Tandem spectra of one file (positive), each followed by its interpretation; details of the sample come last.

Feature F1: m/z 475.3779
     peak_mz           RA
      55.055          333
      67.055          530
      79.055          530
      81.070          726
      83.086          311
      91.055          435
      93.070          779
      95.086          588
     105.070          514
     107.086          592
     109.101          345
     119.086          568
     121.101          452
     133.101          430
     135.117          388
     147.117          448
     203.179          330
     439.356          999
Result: Ion formula C30H51O4+; adduct and structure open. CE 27.5.
Annotated peaks: 439.356 C30H47O2+ (2 H2O lost); 203.179 C15H23+; 147.117 C11H15+; 135.117 C10H15+; 133.101 C10H13+; 121.101 C9H13+; 119.086 C9H11+; 109.101 C8H13+; 107.086 C8H11+; 105.070 C8H9+; 95.086 C7H11+; 93.070 C7H9+; 91.055 C7H7+; 83.086 C6H11+; 81.070 C6H9+; 79.055 C6H7+; 67.055 C5H7+; 55.055 C4H7+

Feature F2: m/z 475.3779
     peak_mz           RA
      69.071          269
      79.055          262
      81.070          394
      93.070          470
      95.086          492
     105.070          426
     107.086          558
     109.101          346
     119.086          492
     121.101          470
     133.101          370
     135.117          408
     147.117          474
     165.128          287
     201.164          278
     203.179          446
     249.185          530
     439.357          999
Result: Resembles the [M+H-H2O]+ spectrum of Panaxatriol (CC1(C)CCCC(C)(C2CCC3(C)C2C(O)CC2C4(C)CCC(O)C(C)(C)C4C(O)CC23C)O1, m/z 459.3833); the precursor differs by +O. That gives C30H51O4+. Likely change: an extra oxygen (hydroxylated or oxidized form). Treat the relationship as a lead only. CE 27.5.
Annotated peaks: 439.357 C30H47O2+ (2 H2O lost); 203.179 C15H23+; 201.164 C15H21+; 165.128 C11H17O+; 147.117 C11H15+; 135.117 C10H15+; 133.101 C10H13+; 121.101 C9H13+; 119.086 C9H11+; 109.101 C8H13+; 107.086 C8H11+; 105.070 C8H9+; 95.086 C7H11+; 93.070 C7H9+; 81.070 C6H9+; 79.055 C6H7+; 69.071 C5H9+

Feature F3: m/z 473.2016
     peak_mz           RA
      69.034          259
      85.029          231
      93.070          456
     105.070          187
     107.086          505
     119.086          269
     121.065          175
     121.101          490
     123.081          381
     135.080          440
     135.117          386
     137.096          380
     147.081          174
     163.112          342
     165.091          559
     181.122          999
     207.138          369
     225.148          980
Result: Ion C22H33O11+; neutral C22H32O11, RDBE 7; structure open. CE 27.5.
Annotated peaks: 225.148 C13H21O3+; 207.138 C13H19O2+; 181.122 C11H17O2+; 165.091 C10H13O2+; 163.112 C11H15O+; 147.081 C10H11O+; 137.096 C9H13O+; 135.117 C10H15+; 135.080 C9H11O+; 123.081 C8H11O+; 121.101 C9H13+; 121.065 C8H9O+; 119.086 C9H11+; 107.086 C8H11+; 105.070 C8H9+; 93.070 C7H9+; 85.029 C4H5O2+; 69.034 C4H5O+

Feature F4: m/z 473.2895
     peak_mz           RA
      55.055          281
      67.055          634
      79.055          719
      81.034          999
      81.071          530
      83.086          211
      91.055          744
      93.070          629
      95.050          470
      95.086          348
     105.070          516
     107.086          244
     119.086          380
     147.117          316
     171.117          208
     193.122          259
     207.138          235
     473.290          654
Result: Ion formula C28H41O6+; adduct and structure open. CE 27.5.
Annotated peaks: 473.290 C28H41O6+ precursor; 207.138 C13H19O2+; 193.122 C12H17O2+; 171.117 C13H15+; 147.117 C11H15+; 119.086 C9H11+; 107.086 C8H11+; 105.070 C8H9+; 95.086 C7H11+; 95.050 C6H7O+; 93.070 C7H9+; 91.055 C7H7+; 83.086 C6H11+; 81.071 C6H9+; 81.034 C5H5O+; 79.055 C6H7+; 67.055 C5H7+; 55.055 C4H7+

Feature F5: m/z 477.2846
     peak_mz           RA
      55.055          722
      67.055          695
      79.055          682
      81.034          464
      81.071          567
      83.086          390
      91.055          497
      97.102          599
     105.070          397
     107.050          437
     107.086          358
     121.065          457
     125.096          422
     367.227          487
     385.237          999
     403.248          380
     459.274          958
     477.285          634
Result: Ion formula C27H41O7+; adduct and structure open. CE 27.5.
Annotated peaks: 477.285 C27H41O7+ precursor; 459.274 C27H39O6+ (H2O lost); 403.248 C24H35O5+ (C3H6O2 lost); 385.237 C24H33O4+ (C3H8O3 lost); 367.227 C24H31O3+ (C3H10O4 lost); 125.096 C8H13O+; 121.065 C8H9O+; 107.086 C8H11+; 107.050 C7H7O+; 105.070 C8H9+; 97.102 C7H13+; 91.055 C7H7+; 83.086 C6H11+; 81.071 C6H9+; 81.034 C5H5O+; 79.055 C6H7+; 67.055 C5H7+; 55.055 C4H7+

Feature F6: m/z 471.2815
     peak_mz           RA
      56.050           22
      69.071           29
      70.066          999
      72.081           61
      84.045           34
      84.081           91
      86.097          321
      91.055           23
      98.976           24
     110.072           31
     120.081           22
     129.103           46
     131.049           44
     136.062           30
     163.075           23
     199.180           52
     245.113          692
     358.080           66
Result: Likely formula C22H38N4O7 ([M+H]+, ion C22H39N4O7+). Class: Polypeptides. CE 27.5.
Annotated peaks: 245.113 C10H17N2O5+; 199.180 C11H23N2O+; 131.049 C9H7O+; 129.103 C6H13N2O+; 86.097 C5H12N+; 84.081 C5H10N+; 72.081 C4H10N+; 70.066 C4H8N+

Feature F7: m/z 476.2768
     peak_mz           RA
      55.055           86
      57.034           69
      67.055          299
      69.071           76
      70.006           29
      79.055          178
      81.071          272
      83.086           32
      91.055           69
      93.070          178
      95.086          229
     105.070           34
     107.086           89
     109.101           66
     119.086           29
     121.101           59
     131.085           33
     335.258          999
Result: Level 3: LPE 18:3 | C23H42NO7P | [M+H]+. Double-bond position and branching are not determined. CE 27.5.
Annotated peaks: 335.258 C21H35O3+ (C2H8NO4P lost); 121.101 C9H13+; 109.101 C8H13+; 107.086 C8H11+; 95.086 C7H11+; 93.070 C7H9+; 91.055 C7H7+; 81.071 C6H9+; 79.055 C6H7+; 69.071 C5H9+; 67.055 C5H7+; 57.034 C3H5O+; 55.055 C4H7+

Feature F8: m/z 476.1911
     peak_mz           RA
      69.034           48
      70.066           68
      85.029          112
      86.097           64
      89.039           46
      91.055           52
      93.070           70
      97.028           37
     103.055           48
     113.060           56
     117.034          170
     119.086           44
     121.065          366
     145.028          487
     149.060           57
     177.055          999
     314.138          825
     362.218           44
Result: Likely formula C24H29NO9 ([M+H]+, ion C24H30NO9+). Class: Organooxygen compounds. CE 27.5.
Annotated peaks: 314.138 C18H20NO4+ (C6H10O5 lost); 177.055 C10H9O3+; 149.060 C9H9O2+; 145.028 C9H5O2+; 121.065 C8H9O+; 119.086 C9H11+; 117.034 C8H5O+; 113.060 C6H9O2+; 103.055 C8H7+; 93.070 C7H9+; 91.055 C7H7+; 89.039 C7H5+; 86.097 C5H12N+; 85.029 C4H5O2+; 70.066 C4H8N+; 69.034 C4H5O+
Possible structures for C24H29NO9 [M+H]+ (probability): COc1cc(C=CC(=O)NCCc2ccc(O)cc2)ccc1OC1OC(CO)C(O)C(O)C1O, p=0.47; N-feruloyl tyramine-4-O-glucoside, COc1cc(C=CC(=O)NCCc2ccc(OC3OC(CO)C(O)C(O)C3O)cc2)ccc1O, p=0.30; other, p=0.23

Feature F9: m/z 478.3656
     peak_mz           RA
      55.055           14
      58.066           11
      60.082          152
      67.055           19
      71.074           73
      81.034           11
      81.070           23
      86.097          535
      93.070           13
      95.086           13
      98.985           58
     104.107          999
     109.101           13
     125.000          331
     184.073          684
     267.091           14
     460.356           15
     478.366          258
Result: Ion formula C25H53NO5P+; adduct and structure open. Class: Glycerophospholipids. CE 27.5.
Annotated peaks: 478.366 C25H53NO5P+ precursor; 184.073 C5H15NO4P+; 125.000 C2H6O4P+; 104.107 C5H14NO+; 98.985 H4O4P+; 86.097 C5H12N+; 60.082 C3H10N+

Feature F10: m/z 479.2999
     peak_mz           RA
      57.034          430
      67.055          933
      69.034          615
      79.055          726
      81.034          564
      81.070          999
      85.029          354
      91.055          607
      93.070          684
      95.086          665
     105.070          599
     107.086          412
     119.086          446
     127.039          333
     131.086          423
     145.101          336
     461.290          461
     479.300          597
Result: Ion formula C27H43O7+; adduct and structure open. CE 27.5.
Annotated peaks: 479.300 C27H43O7+ precursor; 461.290 C27H41O6+ (H2O lost); 145.101 C11H13+; 131.086 C10H11+; 127.039 C6H7O3+; 119.086 C9H11+; 107.086 C8H11+; 105.070 C8H9+; 95.086 C7H11+; 93.070 C7H9+; 91.055 C7H7+; 85.029 C4H5O2+; 81.070 C6H9+; 81.034 C5H5O+; 79.055 C6H7+; 69.034 C4H5O+; 67.055 C5H7+; 57.034 C3H5O+

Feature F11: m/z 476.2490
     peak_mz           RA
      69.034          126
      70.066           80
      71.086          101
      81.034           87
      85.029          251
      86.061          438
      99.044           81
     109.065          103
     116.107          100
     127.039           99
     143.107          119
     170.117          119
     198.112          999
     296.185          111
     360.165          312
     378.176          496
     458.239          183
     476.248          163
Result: Best ion formula, uncertain: C22H38NO10+. CE 27.5.
Annotated peaks: 476.248 C22H38NO10+ precursor; 458.239 C22H36NO9+ (H2O lost); 378.176 C16H28NO9+ (C6H10O lost); 360.165 C16H26NO8+ (C6H12O2 lost); 296.185 C16H26NO4+ (C6H12O6 lost); 198.112 C10H16NO3+; 170.117 C9H16NO2+; 143.107 C8H15O2+; 127.039 C6H7O3+; 116.107 C6H14NO+; 109.065 C7H9O+; 99.044 C5H7O2+; 86.061 C4H8NO+; 85.029 C4H5O2+; 81.034 C5H5O+; 71.086 C5H11+; 70.066 C4H8N+; 69.034 C4H5O+

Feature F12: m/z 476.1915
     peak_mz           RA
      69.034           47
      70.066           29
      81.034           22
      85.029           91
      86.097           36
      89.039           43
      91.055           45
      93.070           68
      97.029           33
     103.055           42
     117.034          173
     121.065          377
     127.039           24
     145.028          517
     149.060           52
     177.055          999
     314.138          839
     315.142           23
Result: Likely formula C24H29NO9 ([M+H]+, ion C24H30NO9+). Class: Organooxygen compounds. CE 27.5.
Annotated peaks: 314.138 C18H20NO4+ (C6H10O5 lost); 177.055 C10H9O3+; 149.060 C9H9O2+; 145.028 C9H5O2+; 121.065 C8H9O+; 117.034 C8H5O+; 103.055 C8H7+; 93.070 C7H9+; 91.055 C7H7+; 89.039 C7H5+; 85.029 C4H5O2+; 69.034 C4H5O+
Possible structures for C24H29NO9 [M+H]+ (probability): COc1cc(C=CC(=O)NCCc2ccc(O)cc2)ccc1OC1OC(CO)C(O)C(O)C1O, p=0.47; N-feruloyl tyramine-4-O-glucoside, COc1cc(C=CC(=O)NCCc2ccc(OC3OC(CO)C(O)C(O)C3O)cc2)ccc1O, p=0.30; other, p=0.23

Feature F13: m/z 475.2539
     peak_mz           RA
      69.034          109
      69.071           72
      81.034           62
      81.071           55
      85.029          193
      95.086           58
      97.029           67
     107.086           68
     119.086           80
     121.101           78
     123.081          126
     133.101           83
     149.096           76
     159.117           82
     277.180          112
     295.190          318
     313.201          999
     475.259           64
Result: Best ion formula, uncertain: C23H39O10+. CE 27.5.
Annotated peaks: 475.259 C23H39O10+ precursor; 313.201 C17H29O5+ (C6H10O5 lost); 295.190 C17H27O4+ (C6H12O6 lost); 277.180 C17H25O3+ (C6H14O7 lost); 159.117 C12H15+; 149.096 C10H13O+; 133.101 C10H13+; 123.081 C8H11O+; 121.101 C9H13+; 119.086 C9H11+; 107.086 C8H11+; 97.029 C5H5O2+; 95.086 C7H11+; 85.029 C4H5O2+; 81.071 C6H9+; 81.034 C5H5O+; 69.071 C5H9+; 69.034 C4H5O+

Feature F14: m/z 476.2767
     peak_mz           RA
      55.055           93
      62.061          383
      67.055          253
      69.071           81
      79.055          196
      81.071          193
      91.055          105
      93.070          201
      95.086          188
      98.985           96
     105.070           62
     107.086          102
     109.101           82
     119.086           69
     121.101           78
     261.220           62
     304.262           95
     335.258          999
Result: Lipid: LPE 18:3 (C23H42NO7P, [M+H]+). CE 27.5.
Annotated peaks: 335.258 C21H35O3+ (C2H8NO4P lost); 121.101 C9H13+; 119.086 C9H11+; 109.101 C8H13+; 107.086 C8H11+; 105.070 C8H9+; 98.985 H4O4P+; 95.086 C7H11+; 93.070 C7H9+; 91.055 C7H7+; 81.071 C6H9+; 79.055 C6H7+; 69.071 C5H9+; 67.055 C5H7+; 62.061 C2H8NO+; 55.055 C4H7+

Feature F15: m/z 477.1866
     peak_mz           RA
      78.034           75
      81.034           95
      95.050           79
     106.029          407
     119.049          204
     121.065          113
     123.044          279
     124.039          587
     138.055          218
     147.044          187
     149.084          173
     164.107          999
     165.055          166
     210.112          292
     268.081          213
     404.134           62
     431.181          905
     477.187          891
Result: Best formula C23H28N2O9 as [M+H]+; not identified further. CE 27.5.
Annotated peaks: 477.187 C23H29N2O9+ precursor; 431.181 C22H27N2O7+ (CH2O2 lost); 404.134 C20H22NO8+ (C3H7NO lost); 268.081 C12H14NO6+; 210.112 C11H16NO3+; 165.055 C9H9O3+; 164.107 C10H14NO+; 149.084 C9H11NO+•; 147.044 C9H7O2+; 138.055 C7H8NO2+; 124.039 C6H6NO2+; 123.044 C7H7O2+; 121.065 C8H9O+; 119.049 C8H7O+; 106.029 C6H4NO+; 95.050 C6H7O+; 81.034 C5H5O+; 78.034 C5H4N+

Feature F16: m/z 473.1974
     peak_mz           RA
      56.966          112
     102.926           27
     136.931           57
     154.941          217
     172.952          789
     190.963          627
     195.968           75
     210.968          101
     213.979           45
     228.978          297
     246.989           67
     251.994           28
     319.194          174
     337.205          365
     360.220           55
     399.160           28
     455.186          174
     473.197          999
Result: Unknown. CE 27.5.

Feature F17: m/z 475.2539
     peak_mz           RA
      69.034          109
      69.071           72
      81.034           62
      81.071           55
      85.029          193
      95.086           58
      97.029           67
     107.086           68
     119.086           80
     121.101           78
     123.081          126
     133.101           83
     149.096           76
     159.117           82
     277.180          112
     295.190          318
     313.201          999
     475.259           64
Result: Best ion formula, uncertain: C23H39O10+. CE 27.5.
Annotated peaks: 475.259 C23H39O10+ precursor; 313.201 C17H29O5+ (C6H10O5 lost); 295.190 C17H27O4+ (C6H12O6 lost); 277.180 C17H25O3+ (C6H14O7 lost); 159.117 C12H15+; 149.096 C10H13O+; 133.101 C10H13+; 123.081 C8H11O+; 121.101 C9H13+; 119.086 C9H11+; 107.086 C8H11+; 97.029 C5H5O2+; 95.086 C7H11+; 85.029 C4H5O2+; 81.071 C6H9+; 81.034 C5H5O+; 69.071 C5H9+; 69.034 C4H5O+

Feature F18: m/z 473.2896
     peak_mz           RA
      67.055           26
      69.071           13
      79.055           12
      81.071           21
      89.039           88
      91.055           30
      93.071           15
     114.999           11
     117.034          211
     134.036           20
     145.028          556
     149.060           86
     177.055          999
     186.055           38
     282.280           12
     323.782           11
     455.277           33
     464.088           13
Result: Ion formula C28H41O6+; adduct and structure open. CE 27.5.
Annotated peaks: 177.055 C10H9O3+; 149.060 C9H9O2+; 145.028 C9H5O2+; 117.034 C8H5O+; 89.039 C7H5+

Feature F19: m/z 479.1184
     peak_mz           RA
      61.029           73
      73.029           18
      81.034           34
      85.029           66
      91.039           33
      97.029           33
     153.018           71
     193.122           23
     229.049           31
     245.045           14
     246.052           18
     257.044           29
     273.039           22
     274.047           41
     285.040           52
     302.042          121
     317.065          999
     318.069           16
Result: Isorhamnetin-3-O-glucoside, C22H22O12, [M+H]+, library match (level 2). SMILES COc1cc(-c2oc3cc(O)cc(O)c3c(=O)c2OC2OC(CO)C(O)C(O)C2O)ccc1O Regioisomers cannot be ruled out by MS2. Class: Phenylpropanoids and polyketides > Flavonoids. CE 27.5.
Annotated peaks: 317.065 C16H13O7+ (C6H10O5 lost); 302.042 C15H10O7+•; 285.040 C15H9O6+ (C7H14O6 lost); 273.039 C14H9O6+; 257.044 C14H9O5+; 245.045 C13H9O5+; 229.049 C13H9O4+; 153.018 C7H5O4+; 97.029 C5H5O2+; 91.039 C3H7O3+; 85.029 C4H5O2+; 81.034 C5H5O+; 73.029 C3H5O2+; 61.029 C2H5O2+

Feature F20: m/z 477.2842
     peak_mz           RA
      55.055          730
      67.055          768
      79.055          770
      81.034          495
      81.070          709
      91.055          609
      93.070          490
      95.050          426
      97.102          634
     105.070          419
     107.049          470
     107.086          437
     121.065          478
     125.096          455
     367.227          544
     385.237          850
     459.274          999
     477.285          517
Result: Ion formula C27H41O7+; adduct and structure open. CE 27.5.
Annotated peaks: 477.285 C27H41O7+ precursor; 459.274 C27H39O6+ (H2O lost); 385.237 C24H33O4+ (C3H8O3 lost); 367.227 C24H31O3+ (C3H10O4 lost); 125.096 C8H13O+; 121.065 C8H9O+; 107.086 C8H11+; 107.049 C7H7O+; 105.070 C8H9+; 97.102 C7H13+; 95.050 C6H7O+; 93.070 C7H9+; 91.055 C7H7+; 81.070 C6H9+; 81.034 C5H5O+; 79.055 C6H7+; 67.055 C5H7+; 55.055 C4H7+

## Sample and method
Species named by the depositors: Vachellia farnesiana
Instrument: Q Exactive
Study: Reference metabolome of Vachellia farnesiana, several tissues, redundant spectra removed
